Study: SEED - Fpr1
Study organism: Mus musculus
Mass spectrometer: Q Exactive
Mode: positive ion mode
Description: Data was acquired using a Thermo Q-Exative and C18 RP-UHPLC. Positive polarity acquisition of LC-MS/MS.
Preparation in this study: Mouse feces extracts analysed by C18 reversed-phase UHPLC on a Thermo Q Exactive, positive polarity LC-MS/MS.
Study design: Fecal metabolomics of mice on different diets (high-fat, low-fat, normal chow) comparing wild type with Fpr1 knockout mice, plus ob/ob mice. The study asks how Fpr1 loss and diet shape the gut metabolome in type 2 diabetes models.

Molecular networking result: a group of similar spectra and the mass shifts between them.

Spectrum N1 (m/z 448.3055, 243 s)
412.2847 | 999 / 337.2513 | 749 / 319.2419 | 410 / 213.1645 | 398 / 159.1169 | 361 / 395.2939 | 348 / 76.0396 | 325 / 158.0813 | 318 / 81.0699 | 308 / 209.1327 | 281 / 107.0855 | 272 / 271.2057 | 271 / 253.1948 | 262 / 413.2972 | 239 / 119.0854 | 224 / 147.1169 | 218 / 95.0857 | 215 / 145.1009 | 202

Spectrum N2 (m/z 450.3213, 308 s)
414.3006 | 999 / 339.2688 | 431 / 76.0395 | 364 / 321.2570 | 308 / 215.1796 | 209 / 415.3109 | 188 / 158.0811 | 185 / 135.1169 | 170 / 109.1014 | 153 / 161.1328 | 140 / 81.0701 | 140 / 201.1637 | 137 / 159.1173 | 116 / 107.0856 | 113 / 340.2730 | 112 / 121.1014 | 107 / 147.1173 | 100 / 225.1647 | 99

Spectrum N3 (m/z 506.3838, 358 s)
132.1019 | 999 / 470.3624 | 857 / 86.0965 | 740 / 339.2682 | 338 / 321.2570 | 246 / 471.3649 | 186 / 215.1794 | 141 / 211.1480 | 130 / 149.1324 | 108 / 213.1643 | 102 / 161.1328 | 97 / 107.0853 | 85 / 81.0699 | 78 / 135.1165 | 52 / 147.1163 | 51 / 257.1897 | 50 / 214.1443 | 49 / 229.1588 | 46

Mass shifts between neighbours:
N3 - N2: 56.0625 (+C4H8)
N2 - N1: 2.0158 (+H2)

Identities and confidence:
N2: [M+H]+ of Glycoursodeoxycholic acid (C26H43NO5); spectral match. CC(CCC(=O)NCC(=O)O)C1CCC2C3C(O)CC4CC(O)CCC4(C)C3CCC12C Alternative with the same formula: glycodeoxycholic acid (CC(CCC(=O)NCC(=O)O)C1CCC2C3CCC4CC(O)CCC4(C)C3CC(O)C12C). Class: Lipids and lipid-like molecules / Steroids and steroid derivatives.
N3: C30H52NO5+; most likely C30H51NO5 as [M+H]+. No structure assigned. Class: Steroids and steroid derivatives.
N1: Ion formula C26H42NO5+; adduct and structure open. Class: Steroids and steroid derivatives.
